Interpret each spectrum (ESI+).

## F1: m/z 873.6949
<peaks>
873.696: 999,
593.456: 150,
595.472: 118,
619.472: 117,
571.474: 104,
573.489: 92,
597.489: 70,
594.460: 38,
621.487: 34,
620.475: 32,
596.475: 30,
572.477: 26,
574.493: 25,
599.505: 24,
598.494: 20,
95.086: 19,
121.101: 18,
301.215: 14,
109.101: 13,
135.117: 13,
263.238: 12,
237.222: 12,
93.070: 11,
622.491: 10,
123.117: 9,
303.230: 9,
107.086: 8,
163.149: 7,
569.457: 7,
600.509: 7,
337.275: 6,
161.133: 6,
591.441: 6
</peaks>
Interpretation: C55H94NaO6+; most likely C55H94O6 as [M+Na]+. No structure assigned. Likely class: Glycerolipids. It comes off at 26.4 min.
Assigned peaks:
93.070 = C7H9+
95.086 = C7H11+
107.086 = C8H11+
109.101 = C8H13+
121.101 = C9H13+
123.117 = C9H15+
135.117 = C10H15+
161.133 = C12H17+
163.149 = C12H19+
237.222 = C16H29O+
263.238 = C18H31O+
301.215 = C18H30NaO2+
303.230 = C18H32NaO2+
337.275 = C21H37O3+
571.474 = C37H63O4+
573.489 = C37H65O4+
873.696 = C55H94NaO6+ precursor

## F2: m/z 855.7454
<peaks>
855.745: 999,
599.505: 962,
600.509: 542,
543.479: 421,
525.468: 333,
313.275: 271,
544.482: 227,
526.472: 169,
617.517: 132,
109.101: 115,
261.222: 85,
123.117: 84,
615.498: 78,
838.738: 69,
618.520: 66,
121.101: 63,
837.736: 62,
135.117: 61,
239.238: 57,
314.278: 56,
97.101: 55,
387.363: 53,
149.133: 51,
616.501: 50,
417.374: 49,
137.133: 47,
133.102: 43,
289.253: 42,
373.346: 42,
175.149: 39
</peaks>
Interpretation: C55H99O6+; most likely C55H98O6 as [M+H]+. No structure assigned. It comes off at 27.4 min.
Assigned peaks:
97.101 = C7H13+
109.101 = C8H13+
121.101 = C9H13+
123.117 = C9H15+
133.102 = C10H13+
135.117 = C10H15+
137.133 = C10H17+
149.133 = C11H17+
175.149 = C13H19+
239.238 = C16H31O+
261.222 = C18H29O+
289.253 = C20H33O+
313.275 = C19H37O3+
373.346 = C26H45O+
387.363 = C27H47O+
417.374 = C28H49O2+
525.468 = C36H61O2+
543.479 = C36H63O3+
599.505 = C39H67O4+
600.509 = C39H68O4+•
615.498 = C39H67O5+
617.517 = C39H69O5+
837.736 = C55H97O5+ loss of H2O
855.745 = C55H99O6+ precursor

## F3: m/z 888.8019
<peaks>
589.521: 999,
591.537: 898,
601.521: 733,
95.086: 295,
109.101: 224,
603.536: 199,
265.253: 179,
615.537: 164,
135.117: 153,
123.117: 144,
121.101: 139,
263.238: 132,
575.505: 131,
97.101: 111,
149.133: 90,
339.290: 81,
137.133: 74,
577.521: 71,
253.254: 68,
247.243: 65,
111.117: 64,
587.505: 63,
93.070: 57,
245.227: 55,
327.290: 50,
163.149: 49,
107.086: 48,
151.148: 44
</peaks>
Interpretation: Lipid: TG 53:3 (C56H102O6, [M+NH4]+). It comes off at 28.1 min.
Assigned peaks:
93.070 = C7H9+
95.086 = C7H11+
97.101 = C7H13+
107.086 = C8H11+
109.101 = C8H13+
111.117 = C8H15+
121.101 = C9H13+
123.117 = C9H15+
135.117 = C10H15+
137.133 = C10H17+
149.133 = C11H17+
151.148 = C11H19+
163.149 = C12H19+
245.227 = C18H29+
247.243 = C18H31+
253.254 = C17H33O+
263.238 = C18H31O+
265.253 = C18H33O+
327.290 = C20H39O3+
339.290 = C21H39O3+
575.505 = C37H67O4+
577.521 = C37H69O4+
587.505 = C38H67O4+
589.521 = C38H69O4+
591.537 = C38H71O4+
601.521 = C39H69O4+
603.536 = C39H71O4+
615.537 = C40H71O4+

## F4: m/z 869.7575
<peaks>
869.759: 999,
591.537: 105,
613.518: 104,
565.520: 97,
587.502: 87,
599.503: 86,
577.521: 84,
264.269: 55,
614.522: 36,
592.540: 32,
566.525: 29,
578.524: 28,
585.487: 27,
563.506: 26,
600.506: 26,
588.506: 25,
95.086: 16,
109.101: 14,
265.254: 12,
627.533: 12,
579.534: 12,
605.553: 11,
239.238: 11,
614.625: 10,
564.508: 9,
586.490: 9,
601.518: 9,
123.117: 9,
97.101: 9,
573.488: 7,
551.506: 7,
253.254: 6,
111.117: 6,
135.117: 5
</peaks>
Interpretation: C54H102NaO6+; most likely C54H102O6 as [M+Na]+. No structure assigned. Likely class: Glycerolipids. It comes off at 28.5 min.
Assigned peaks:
95.086 = C7H11+
97.101 = C7H13+
109.101 = C8H13+
111.117 = C8H15+
123.117 = C9H15+
135.117 = C10H15+
239.238 = C16H31O+
253.254 = C17H33O+
265.254 = C18H33O+
551.506 = C35H67O4+
563.506 = C36H67O4+
565.520 = C36H69O4+
577.521 = C37H69O4+
585.487 = C36H66NaO4+
591.537 = C38H71O4+
599.503 = C37H68NaO4+
605.553 = C39H73O4+
613.518 = C38H70NaO4+
627.533 = C39H72NaO4+
869.759 = C54H102NaO6+ precursor

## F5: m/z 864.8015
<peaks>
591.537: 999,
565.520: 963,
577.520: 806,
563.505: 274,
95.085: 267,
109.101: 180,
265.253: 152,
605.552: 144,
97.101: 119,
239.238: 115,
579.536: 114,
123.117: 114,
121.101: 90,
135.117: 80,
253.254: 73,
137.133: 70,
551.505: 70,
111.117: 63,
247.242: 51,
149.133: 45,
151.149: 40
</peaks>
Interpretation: [M+NH4]+ of TG 51:1, C54H102O6 (rule-based lipid annotation). Only the total of carbons and double bonds is known. It comes off at 28.5 min.
Assigned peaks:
95.085 = C7H11+
97.101 = C7H13+
109.101 = C8H13+
111.117 = C8H15+
121.101 = C9H13+
123.117 = C9H15+
135.117 = C10H15+
137.133 = C10H17+
149.133 = C11H17+
151.149 = C11H19+
239.238 = C16H31O+
247.242 = C18H31+
253.254 = C17H33O+
265.253 = C18H33O+
551.505 = C35H67O4+
563.505 = C36H67O4+
565.520 = C36H69O4+
577.520 = C37H69O4+
579.536 = C37H71O4+
591.537 = C38H71O4+
605.552 = C39H73O4+

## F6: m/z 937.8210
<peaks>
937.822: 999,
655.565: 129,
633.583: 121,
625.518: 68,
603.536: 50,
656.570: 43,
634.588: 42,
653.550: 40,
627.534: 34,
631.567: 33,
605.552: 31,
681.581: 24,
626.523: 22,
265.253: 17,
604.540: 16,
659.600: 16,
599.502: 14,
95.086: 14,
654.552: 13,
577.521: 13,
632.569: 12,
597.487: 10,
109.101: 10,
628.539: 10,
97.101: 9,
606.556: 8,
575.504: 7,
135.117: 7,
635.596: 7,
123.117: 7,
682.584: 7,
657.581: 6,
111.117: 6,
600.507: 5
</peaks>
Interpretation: C59H110NaO6+; most likely C59H110O6 as [M+Na]+. No structure assigned. Likely class: Glycerolipids. It comes off at 29.5 min.
Assigned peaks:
95.086 = C7H11+
97.101 = C7H13+
109.101 = C8H13+
111.117 = C8H15+
123.117 = C9H15+
135.117 = C10H15+
265.253 = C18H33O+
577.521 = C37H69O4+
597.487 = C37H66NaO4+
603.536 = C39H71O4+
605.552 = C39H73O4+
625.518 = C39H70NaO4+
653.550 = C41H74NaO4+
659.600 = C43H79O4+
681.581 = C43H78NaO4+
937.822 = C59H110NaO6+ precursor

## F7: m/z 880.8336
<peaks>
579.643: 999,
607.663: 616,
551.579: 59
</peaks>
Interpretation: Ion formula C55H110NO6+; adduct and structure open. Likely class: Glycerolipids. It comes off at 29.6 min.
Assigned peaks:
551.579 = C37H75O2+
579.643 = C40H83O+

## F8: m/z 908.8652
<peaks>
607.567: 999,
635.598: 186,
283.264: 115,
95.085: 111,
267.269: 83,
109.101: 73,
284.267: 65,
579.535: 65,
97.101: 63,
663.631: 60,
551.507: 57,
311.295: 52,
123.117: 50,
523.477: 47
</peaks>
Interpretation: triacylglycerol; TG 54:0; C57H110O6; [M+NH4]+. It comes off at 30.3 min.
Assigned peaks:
95.085 = C7H11+
97.101 = C7H13+
109.101 = C8H13+
123.117 = C9H15+
267.269 = C18H35O+
283.264 = C18H35O2+
311.295 = C20H39O2+
551.507 = C35H67O4+
579.535 = C37H71O4+
607.567 = C39H75O4+
635.598 = C41H79O4+
663.631 = C43H83O4+

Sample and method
Instrument: LTQ Velos ETD
Study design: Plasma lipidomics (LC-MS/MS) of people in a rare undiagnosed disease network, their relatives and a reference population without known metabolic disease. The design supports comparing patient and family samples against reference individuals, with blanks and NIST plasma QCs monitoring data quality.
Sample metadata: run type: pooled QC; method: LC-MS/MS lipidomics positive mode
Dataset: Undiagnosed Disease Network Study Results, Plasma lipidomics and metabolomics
